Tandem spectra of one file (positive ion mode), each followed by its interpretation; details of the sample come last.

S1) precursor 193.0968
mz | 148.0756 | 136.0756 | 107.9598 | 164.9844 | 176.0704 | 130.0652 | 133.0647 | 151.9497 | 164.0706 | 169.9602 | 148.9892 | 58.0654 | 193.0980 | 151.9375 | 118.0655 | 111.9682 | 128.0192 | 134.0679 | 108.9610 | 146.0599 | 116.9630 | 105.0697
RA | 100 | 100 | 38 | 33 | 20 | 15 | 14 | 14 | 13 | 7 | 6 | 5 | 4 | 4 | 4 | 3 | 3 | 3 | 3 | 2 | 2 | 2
annotation | C9H10NO+ (CH3NO lost) | C8H10NO+ (C2H3NO lost) | - | - | C10H10NO2+ (NH3 lost) | C9H8N+ (CH5NO2 lost) | C9H9O+ (CH4N2O lost) | - | C9H10NO2+ (CH3N lost) | - | - | C3H8N+ | precursor | - | - | - | - | - | - | - | - | -
Interpretation: The ion is C10H13N2O2+. Estimated probability 0.97. Eluted at 143 s.
Possible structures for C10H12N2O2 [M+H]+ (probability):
- 0.44 N-[2-(3-aminopropanoyl)phenyl]formamide, NCCC(=O)c1ccccc1NC=O
- 0.22 N-(2-acetylphenyl)-2-aminoacetamide, CC(=O)c1ccccc1NC(=O)CN
- 0.34 something else

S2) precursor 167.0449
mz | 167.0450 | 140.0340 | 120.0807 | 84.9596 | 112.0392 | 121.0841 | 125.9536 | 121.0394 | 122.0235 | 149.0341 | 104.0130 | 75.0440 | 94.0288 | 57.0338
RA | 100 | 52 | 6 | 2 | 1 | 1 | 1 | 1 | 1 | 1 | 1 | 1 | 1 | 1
annotation | precursor | C6H6NO3+ (HCN lost) | - | - | - | - | - | - | - | - | - | - | - | -
Interpretation: Likely formula C7H6N2O3 ([M+H]+, ion C7H7N2O3+). Estimated probability 0.96. Eluted at 144 s.
Possible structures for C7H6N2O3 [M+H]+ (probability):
- 0.12 6-carbamoylpyridine-2-carboxylic acid, NC(=O)c1cccc(C(=O)O)n1
- 0.08 2-carbamoylpyridine-4-carboxylic acid, NC(=O)c1cc(C(=O)O)ccn1
- 0.80 something else

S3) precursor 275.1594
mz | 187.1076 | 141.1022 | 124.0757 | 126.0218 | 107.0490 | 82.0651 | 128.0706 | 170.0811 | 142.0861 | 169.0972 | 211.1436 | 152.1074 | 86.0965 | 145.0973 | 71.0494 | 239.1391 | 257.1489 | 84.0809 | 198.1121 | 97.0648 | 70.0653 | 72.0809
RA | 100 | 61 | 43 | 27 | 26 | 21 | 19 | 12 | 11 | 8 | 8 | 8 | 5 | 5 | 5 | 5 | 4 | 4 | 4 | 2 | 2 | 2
annotation | C8H15N2O3+ (C4H8O2 lost) | C7H13N2O+ | C7H10NO+ | - | C7H7O+ | C5H8N+ | C6H10NO2+ | C8H12NO3+ | C7H12NO2+ | C8H13N2O2+ | C11H19N2O2+ (CH2O2 + H2O lost) | C9H14NO+ | C5H12N+ | C6H13N2O2+ | C4H7O+ | C12H19N2O3+ (2 H2O lost) | C12H21N2O4+ (H2O lost) | C5H10N+ | - | - | - | -
Interpretation: Likely formula C12H22N2O5 ([M+H]+, ion C12H23N2O5+). Likely class: Carboxylic acids and derivatives. Estimated probability 0.97. Eluted at 148 s.

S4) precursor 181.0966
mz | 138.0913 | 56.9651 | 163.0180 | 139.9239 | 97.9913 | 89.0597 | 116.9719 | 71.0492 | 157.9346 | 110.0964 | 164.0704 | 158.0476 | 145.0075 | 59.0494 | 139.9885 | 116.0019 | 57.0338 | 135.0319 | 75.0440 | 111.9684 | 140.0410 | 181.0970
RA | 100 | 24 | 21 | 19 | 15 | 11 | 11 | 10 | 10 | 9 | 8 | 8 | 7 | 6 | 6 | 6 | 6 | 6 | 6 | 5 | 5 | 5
annotation | C8H12NO+ (HNCO lost) | - | - | - | - | - | - | C4H7O+ | - | C7H12N+ (C2HNO2 lost) | C9H10NO2+ (NH3 lost) | - | - | C3H7O+ | - | - | C3H5O+ | - | C3H7O2+ | - | - | precursor
Interpretation: The ion is C9H13N2O2+. Estimated probability 0.99. Eluted at 153 s.

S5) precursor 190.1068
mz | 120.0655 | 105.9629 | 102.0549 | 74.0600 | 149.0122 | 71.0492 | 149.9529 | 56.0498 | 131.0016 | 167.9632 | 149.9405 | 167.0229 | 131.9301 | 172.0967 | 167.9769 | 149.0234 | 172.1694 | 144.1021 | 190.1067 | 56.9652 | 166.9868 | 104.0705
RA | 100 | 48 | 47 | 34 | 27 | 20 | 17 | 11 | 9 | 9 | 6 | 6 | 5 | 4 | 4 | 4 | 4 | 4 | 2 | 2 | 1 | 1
annotation | C4H10NO3+ (C4H6O lost) | - | C4H8NO2+ (C4H8O2 lost) | C3H8NO+ | - | C4H7O+ | - | C3H6N+ | - | - | - | - | - | C8H14NO3+ (H2O lost) | - | - | - | - | precursor | - | - | -
Interpretation: The ion is C8H16NO4+. Likely class: Carboxylic acids and derivatives. Estimated probability 1.00. Eluted at 153 s.

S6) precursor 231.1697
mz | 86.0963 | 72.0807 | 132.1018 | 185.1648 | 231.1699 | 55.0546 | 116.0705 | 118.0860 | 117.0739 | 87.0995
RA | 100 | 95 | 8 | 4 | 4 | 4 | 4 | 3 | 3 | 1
annotation | C5H12N+ | C4H10N+ | C6H14NO2+ (C5H9NO lost) | C10H21N2O+ (CH2O2 lost) | precursor | C4H7+ | C5H10NO2+ | - | - | -
Interpretation: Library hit: ValylIsoleucine; C11H22N2O3; [M+H]+; CCC(C)C(NC(=O)C(N)C(C)C)C(=O)O. The spectrum does not separate it from Leucylvaline (CC(C)CC(N)C(=O)NC(C(=O)O)C(C)C). Belongs to Organic acids and derivatives / Carboxylic acids and derivatives. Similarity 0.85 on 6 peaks. Eluted at 156 s.

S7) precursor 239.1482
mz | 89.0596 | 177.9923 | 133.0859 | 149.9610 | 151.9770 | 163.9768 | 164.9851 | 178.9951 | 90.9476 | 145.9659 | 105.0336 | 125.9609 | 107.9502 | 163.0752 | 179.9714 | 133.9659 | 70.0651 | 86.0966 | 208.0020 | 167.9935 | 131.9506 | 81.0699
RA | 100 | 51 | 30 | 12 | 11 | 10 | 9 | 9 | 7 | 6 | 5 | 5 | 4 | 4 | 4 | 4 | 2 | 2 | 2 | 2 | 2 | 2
annotation | C4H9O2+ | - | C6H13O3+ | - | - | - | - | - | - | - | C7H5O+ | - | - | - | - | - | - | - | - | - | - | -
Interpretation: The ion is C10H23O6+. Likely class: Organooxygen compounds. May be an in-source fragment. Estimated probability 0.97. Eluted at 156 s.

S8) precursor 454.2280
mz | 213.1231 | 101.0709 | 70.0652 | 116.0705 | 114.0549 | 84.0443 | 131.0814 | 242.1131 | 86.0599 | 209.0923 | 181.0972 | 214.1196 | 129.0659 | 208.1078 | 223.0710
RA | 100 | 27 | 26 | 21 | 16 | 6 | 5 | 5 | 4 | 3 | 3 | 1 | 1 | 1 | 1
annotation | C10H17N2O3+ | C4H9N2O+ | C4H8N+ | C5H10NO2+ | C5H8NO2+ | C4H6NO+ | C5H11N2O2+ | C10H16N3O4+ | - | - | - | - | - | - | -
Interpretation: The ion is C20H32N5O7+. Likely class: Polypeptides. Estimated probability 0.98. Eluted at 158 s.

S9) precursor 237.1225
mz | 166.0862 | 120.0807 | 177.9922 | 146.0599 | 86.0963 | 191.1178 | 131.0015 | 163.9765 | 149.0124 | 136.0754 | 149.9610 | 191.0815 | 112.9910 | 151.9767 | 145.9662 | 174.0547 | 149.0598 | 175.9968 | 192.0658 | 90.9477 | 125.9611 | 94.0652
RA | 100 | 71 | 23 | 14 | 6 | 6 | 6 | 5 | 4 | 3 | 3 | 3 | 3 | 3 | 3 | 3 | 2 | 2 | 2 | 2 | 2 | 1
annotation | C9H12NO2+ (C3H5NO lost) | C8H10N+ | - | C9H8NO+ (C3H9NO2 lost) | C5H12N+ | C11H15N2O+ (CH2O2 lost) | - | - | - | - | - | - | - | - | - | - | - | - | - | - | - | -
Interpretation: Likely formula C12H16N2O3 ([M+H]+, ion C12H17N2O3+). Likely class: Carboxylic acids and derivatives. Estimated probability 0.95. Eluted at 160 s.
Possible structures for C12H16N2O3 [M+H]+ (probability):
- 0.29 Ala-phe, CC(N)C(=O)NC(Cc1ccccc1)C(=O)O
- 0.71 something else

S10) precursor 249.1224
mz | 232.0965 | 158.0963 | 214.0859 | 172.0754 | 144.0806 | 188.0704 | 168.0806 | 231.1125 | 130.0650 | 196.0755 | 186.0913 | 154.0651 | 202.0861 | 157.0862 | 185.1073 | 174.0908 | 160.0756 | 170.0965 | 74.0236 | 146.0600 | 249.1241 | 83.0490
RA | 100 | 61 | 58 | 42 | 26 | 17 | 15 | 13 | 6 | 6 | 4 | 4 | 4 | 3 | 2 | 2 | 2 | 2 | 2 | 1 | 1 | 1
annotation | C13H14NO3+ (NH3 lost) | C11H12N+ (C2H5NO3 lost) | C13H12NO2+ (H2O + NH3 lost) | C11H10NO+ (C2H7NO2 lost) | C10H10N+ | C11H10NO2+ (C2H7NO lost) | C12H10N+ (CH7NO3 lost) | C13H15N2O2+ (H2O lost) | C9H8N+ | C13H10NO+ (2 H2O + NH3 lost) | C12H12NO+ (CH5NO2 lost) | C11H8N+ (C2H9NO3 lost) | - | - | - | - | - | - | - | - | precursor | -
Interpretation: Likely formula C13H16N2O3 ([M+H]+, ion C13H17N2O3+). Estimated probability 0.80. Eluted at 161 s.
Possible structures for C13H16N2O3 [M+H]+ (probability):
- 0.19 2-amino-3-[2-(2-hydroxyethyl)-1H-indol-3-yl]propanoic acid, NC(Cc1c(CCO)[nH]c2ccccc12)C(=O)O
- 0.03 NC(CC12OCCC1Nc1ccccc12)C(=O)O
- 0.03 NC(CC12CCOC1Nc1ccccc12)C(=O)O
- 0.75 something else

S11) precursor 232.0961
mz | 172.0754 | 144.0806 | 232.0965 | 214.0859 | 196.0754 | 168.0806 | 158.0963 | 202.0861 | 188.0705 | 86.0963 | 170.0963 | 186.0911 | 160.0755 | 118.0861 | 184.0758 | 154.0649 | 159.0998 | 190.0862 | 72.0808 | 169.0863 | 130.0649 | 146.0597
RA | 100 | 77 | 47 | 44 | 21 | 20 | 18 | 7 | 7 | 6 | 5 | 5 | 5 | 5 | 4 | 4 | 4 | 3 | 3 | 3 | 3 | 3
annotation | C11H10NO+ (C2H4O2 lost) | C10H10N+ (C3H4O3 lost) | precursor | C13H12NO2+ (H2O lost) | C13H10NO+ (2 H2O lost) | C12H10N+ (CH2O2 + H2O lost) | C11H12N+ (C2H2O3 lost) | C12H12NO2+ (CH2O lost) | C11H10NO2+ (C2H4O lost) | - | C12H12N+ (CH2O3 lost) | C12H12NO+ (CH2O2 lost) | C10H10NO+ (C3H4O2 lost) | - | C12H10NO+ (CH4O2 lost) | - | - | - | - | - | - | -
Interpretation: The ion is C13H14NO3+. Estimated probability 0.99. Eluted at 161 s.

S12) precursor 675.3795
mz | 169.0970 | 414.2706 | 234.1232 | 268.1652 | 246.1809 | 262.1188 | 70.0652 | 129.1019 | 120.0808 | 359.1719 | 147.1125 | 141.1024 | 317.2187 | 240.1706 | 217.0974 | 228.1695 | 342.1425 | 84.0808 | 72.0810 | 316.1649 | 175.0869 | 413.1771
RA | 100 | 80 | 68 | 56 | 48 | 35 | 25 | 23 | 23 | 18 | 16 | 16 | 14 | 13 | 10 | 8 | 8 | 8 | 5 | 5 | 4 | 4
annotation | C8H13N2O2+ | C19H36N5O5+ | C12H16N3O2+ | C13H22N3O3+ | C11H24N3O3+ | C13H16N3O3+ | C4H8N+ | C6H13N2O+ | C8H10N+ | - | C6H15N2O2+ | C7H13N2O+ | - | C12H22N3O2+ | C12H13N2O2+ | - | - | C5H10N+ | C4H10N+ | C17H22N3O3+ | C10H11N2O+ | -
Interpretation: Likely formula C32H50N8O8 ([M+H]+, ion C32H51N8O8+). Likely class: Carboxylic acids and derivatives. Estimated probability 0.94. Eluted at 166 s.
Possible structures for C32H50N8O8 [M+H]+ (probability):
- 0.22 CC(NC(=O)C1CCCN1C(=O)C(Cc1ccccc1)NC(=O)C(N)CC(N)=O)C(=O)NC(C(=O)NC(CCCCN)C(=O)O)C(C)C (in silico)
- 0.78 something else

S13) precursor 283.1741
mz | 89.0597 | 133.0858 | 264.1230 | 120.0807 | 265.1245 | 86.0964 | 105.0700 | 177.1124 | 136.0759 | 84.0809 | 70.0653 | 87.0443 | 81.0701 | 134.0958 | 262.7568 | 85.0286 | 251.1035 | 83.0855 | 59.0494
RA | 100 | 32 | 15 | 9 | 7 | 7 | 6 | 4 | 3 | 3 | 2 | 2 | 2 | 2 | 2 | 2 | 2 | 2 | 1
annotation | C4H9O2+ (piece *CCOCCO) | C6H13O3+ (piece *CCOCCOCCO) | - | - | - | - | C8H9+ | - | - | - | - | - | - | - | - | - | - | - | -
Interpretation: C12H26O7, seen as [M+H]+; assigned to Hexaethylene glycol, OCCOCCOCCOCCOCCOCCO. Likely class: Organooxygen compounds. Estimated probability 0.90. Eluted at 167 s.
Possible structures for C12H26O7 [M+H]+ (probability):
- 0.90 Hexaethylene glycol, OCCOCCOCCOCCOCCOCCO
- 0.10 something else

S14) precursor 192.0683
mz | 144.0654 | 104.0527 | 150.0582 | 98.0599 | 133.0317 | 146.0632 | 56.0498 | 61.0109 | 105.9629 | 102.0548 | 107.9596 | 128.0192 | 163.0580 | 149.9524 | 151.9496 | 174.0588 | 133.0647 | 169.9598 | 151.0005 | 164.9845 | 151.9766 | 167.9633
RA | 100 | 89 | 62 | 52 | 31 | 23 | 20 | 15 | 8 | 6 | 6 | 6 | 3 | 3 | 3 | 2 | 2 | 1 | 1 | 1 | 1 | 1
annotation | C6H10NO3+ (CH4S lost) | C4H10NS+ (C3H4O3 lost) | C5H12NO2S+ (C2H2O lost) | C5H8NO+ (C2H6O2S lost) | C5H9O2S+ (C2H5NO lost) | C6H12NOS+ (CH2O2 lost) | C3H6N+ | C2H5S+ | - | C4H8NO2+ (C3H6OS lost) | - | - | - | - | - | C7H12NO2S+ (H2O lost) | - | - | - | - | - | -
Interpretation: N-acetyl-dl-methionine, C7H13NO3S, [M+H]+, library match (level 2). SMILES CSCCC(NC(C)=O)C(=O)O The spectrum does not separate it from CCCC(=O)NC(CS)C(=O)O. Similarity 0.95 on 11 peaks. Eluted at 167 s.

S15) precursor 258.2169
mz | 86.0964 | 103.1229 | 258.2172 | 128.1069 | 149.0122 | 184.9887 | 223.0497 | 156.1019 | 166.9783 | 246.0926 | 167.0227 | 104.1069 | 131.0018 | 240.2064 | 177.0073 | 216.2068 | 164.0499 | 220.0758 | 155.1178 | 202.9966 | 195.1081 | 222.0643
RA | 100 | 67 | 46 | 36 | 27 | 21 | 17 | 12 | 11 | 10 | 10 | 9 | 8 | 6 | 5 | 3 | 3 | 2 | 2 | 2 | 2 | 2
annotation | C5H12N+ | C5H15N2+ | precursor | C7H14NO+ | - | - | - | C8H14NO2+ | - | - | - | C5H14NO+ | - | C13H26N3O+ (H2O lost) | - | - | - | - | - | - | - | -
Interpretation: Likely formula C13H27N3O2 ([M+H]+, ion C13H28N3O2+). Estimated probability 0.93. Eluted at 167 s.
Possible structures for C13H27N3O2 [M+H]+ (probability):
- 0.10 CC(=O)NC(CC(C)C)C(=O)NCCCCCN (in silico)
- 0.08 CCC(C)C(NC(C)=O)C(=O)NCCCCCN (in silico)
- 0.82 something else

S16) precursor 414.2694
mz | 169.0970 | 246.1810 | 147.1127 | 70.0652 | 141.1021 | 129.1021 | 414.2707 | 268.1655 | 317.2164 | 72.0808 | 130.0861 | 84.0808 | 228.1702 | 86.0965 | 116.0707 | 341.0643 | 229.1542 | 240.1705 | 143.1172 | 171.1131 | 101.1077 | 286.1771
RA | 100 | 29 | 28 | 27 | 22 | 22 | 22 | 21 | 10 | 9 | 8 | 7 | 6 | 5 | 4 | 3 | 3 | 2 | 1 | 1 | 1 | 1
annotation | C8H13N2O2+ | C11H24N3O3+ | C6H15N2O2+ | C4H8N+ | C7H13N2O+ | C6H13N2O+ | precursor | C13H22N3O3+ | - | C4H10N+ | C6H12NO2+ | C5H10N+ | C11H22N3O2+ | C5H12N+ | - | - | - | - | - | - | - | -
Interpretation: Likely formula C19H35N5O5 ([M+H]+, ion C19H36N5O5+). Likely class: Polypeptides. Estimated probability 1.00. Eluted at 167 s.
Possible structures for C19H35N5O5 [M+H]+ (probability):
- 0.21 CC(NC(=O)C1CCCN1)C(=O)NC(C(=O)NC(CCCCN)C(=O)O)C(C)C (in silico)
- 0.79 something else

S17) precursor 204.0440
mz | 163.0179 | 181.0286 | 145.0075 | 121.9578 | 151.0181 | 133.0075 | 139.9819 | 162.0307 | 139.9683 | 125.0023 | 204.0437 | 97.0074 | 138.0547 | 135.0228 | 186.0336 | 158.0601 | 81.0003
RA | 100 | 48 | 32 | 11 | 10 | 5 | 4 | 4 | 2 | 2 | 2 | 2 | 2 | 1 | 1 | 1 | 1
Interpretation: No annotation. Eluted at 174 s.

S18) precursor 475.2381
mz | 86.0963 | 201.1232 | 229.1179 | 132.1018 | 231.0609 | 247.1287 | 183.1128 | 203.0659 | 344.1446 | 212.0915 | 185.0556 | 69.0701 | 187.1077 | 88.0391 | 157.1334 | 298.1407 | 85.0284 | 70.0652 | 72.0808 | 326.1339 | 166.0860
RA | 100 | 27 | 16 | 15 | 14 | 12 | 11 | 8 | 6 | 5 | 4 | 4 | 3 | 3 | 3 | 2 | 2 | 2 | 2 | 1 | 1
annotation | C5H12N+ | C9H17N2O3+ | C10H17N2O4+ | C6H14NO2+ | C8H11N2O6+ | C10H19N2O5+ | C9H15N2O2+ | C7H11N2O5+ | C14H22N3O7+ | C10H14NO4+ | C7H9N2O4+ | - | - | - | - | - | - | - | - | - | -
Interpretation: Likely formula C20H34N4O9 ([M+H]+, ion C20H35N4O9+). Likely class: Polypeptides. Estimated probability 0.99. Eluted at 178 s.

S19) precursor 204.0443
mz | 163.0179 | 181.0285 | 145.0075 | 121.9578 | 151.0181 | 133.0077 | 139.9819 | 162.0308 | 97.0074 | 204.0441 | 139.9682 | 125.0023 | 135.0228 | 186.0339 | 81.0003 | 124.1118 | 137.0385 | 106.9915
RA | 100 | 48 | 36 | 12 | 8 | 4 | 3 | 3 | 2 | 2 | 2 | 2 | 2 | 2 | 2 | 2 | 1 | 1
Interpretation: Not annotated. Eluted at 180 s.

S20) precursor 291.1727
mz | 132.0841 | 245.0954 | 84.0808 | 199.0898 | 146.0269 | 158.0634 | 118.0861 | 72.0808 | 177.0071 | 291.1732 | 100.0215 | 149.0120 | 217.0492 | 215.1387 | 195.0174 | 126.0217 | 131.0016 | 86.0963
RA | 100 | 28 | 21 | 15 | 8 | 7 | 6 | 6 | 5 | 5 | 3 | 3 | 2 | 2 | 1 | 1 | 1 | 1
annotation | C6H14NS+ | - | C5H10N+ | - | C5H8NO2S+ | C7H12NOS+ | C5H12NO2+ | C4H10N+ | - | precursor | - | - | - | - | - | - | - | -
Interpretation: Likely formula C13H26N2O3S ([M+H]+, ion C13H27N2O3S+). Likely class: Carboxylic acids and derivatives. Estimated probability 0.92. Eluted at 185 s.

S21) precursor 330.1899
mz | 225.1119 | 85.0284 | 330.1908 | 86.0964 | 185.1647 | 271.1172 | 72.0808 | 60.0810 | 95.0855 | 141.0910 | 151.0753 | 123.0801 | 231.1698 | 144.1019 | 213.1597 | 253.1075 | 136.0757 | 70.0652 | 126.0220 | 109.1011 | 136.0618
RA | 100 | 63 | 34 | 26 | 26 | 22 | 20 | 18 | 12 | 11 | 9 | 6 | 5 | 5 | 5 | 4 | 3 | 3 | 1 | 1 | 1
annotation | C12H17O4+ | C4H5O2+ | precursor | C5H12N+ | - | C13H19O6+ (C3H9N lost) | C4H10N+ | C3H10N+ | C7H11+ | C8H13O2+ | C9H11O2+ | C8H11O+ | - | C7H14NO2+ | - | - | - | - | - | - | -
Interpretation: acylcarnitine; CAR 9:2;O2; C16H27NO6; [M+H]+. Eluted at 186 s.

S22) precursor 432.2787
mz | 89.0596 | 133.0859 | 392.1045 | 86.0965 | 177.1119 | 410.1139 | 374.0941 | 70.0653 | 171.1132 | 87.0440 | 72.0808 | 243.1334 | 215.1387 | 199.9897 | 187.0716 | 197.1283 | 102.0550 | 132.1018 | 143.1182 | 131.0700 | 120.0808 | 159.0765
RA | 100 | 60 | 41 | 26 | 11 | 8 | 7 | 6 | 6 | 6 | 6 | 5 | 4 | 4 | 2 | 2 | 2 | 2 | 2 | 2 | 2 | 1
annotation | C4H9O2+ | C6H13O3+ | - | - | C8H17O4+ | - | - | - | - | C4H7O2+ | - | - | - | - | - | - | - | - | - | - | - | -
Interpretation: The ion is C18H42NO10+. Likely class: Organooxygen compounds. Estimated probability 1.00. Eluted at 188 s.

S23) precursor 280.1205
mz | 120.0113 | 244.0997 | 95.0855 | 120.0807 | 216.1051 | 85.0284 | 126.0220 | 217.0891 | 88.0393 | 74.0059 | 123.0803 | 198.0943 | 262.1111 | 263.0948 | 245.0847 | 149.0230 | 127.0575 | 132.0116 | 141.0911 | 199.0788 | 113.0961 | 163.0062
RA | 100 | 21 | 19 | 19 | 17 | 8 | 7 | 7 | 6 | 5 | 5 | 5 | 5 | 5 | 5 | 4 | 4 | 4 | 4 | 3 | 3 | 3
annotation | C3H6NO2S+ | C11H18NO3S+ (2 H2O lost) | C7H11+ | C8H10N+ | C10H18NO2S+ (CH2O2 + H2O lost) | C4H5O2+ | C2H8NO3S+ | C10H17O3S+ (CH5NO2 lost) | C3H6NO2+ | C2H4NS+ | C8H11O+ | C10H16NOS+ (CH6O4 lost) | C11H20NO4S+ (H2O lost) | C11H19O5S+ (NH3 lost) | C11H17O4S+ (H2O + NH3 lost) | C8H5O3+ | C7H11S+ | - | - | - | - | -
Interpretation: Likely formula C11H21NO5S ([M+H]+, ion C11H22NO5S+). Likely class: Carboxylic acids and derivatives. Estimated probability 0.98. Eluted at 191 s.
Possible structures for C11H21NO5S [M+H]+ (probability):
- 0.15 CCCCCC(O)C(SCC(N)C(=O)O)C(=O)O (in silico)
- 0.85 something else

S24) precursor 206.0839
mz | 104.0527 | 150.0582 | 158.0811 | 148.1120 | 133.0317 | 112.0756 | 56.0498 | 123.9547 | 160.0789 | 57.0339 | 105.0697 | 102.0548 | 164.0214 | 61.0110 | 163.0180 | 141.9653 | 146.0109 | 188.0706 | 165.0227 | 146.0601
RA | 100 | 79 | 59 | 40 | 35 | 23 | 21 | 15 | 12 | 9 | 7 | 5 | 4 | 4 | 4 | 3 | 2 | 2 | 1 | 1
annotation | C4H10NS+ | C5H12NO2S+ (piece *NC(CCSC)C(=O)O) | C7H12NO3+ (CH4S lost) | - | C5H9O2S+ (piece *C(CCSC)C(=O)O) | C6H10NO+ (C2H6O2S lost) | C3H6N+ | - | C7H14NOS+ (CH2O2 lost) | C3H5O+ | - | C4H8NO2+ | - | C2H5S+ | - | - | - | - | - | -
Interpretation: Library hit: CCC(=O)NC(CCSC)C(=O)O; C8H15NO3S; [M+H]+. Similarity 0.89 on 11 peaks. Eluted at 193 s.

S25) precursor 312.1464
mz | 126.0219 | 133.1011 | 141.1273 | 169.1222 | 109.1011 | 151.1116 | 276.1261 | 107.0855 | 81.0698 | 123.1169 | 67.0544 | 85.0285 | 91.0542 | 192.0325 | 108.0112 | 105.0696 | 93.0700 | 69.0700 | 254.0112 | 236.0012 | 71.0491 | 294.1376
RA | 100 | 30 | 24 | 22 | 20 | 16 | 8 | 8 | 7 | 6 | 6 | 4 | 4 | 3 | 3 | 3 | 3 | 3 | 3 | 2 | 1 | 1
annotation | C2H8NO3S+ | C10H13+ | C9H17O+ | C10H17O2+ | C8H13+ | C10H15O+ | C12H22NO4S+ (2 H2O lost) | C8H11+ | C6H9+ | C9H15+ | C5H7+ | C4H5O2+ | - | - | - | - | - | - | - | - | - | -
Interpretation: Likely formula C12H25NO6S ([M+H]+, ion C12H26NO6S+). Likely class: Fatty Acyls. Estimated probability 0.97. Eluted at 194 s.

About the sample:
Organism or sample type: Panthera pardus
Acquired on: Q Exactive
Extract: 50% methanol
Material: feces
Method: LC-MS/MS, Q Exactive, DDA
Study: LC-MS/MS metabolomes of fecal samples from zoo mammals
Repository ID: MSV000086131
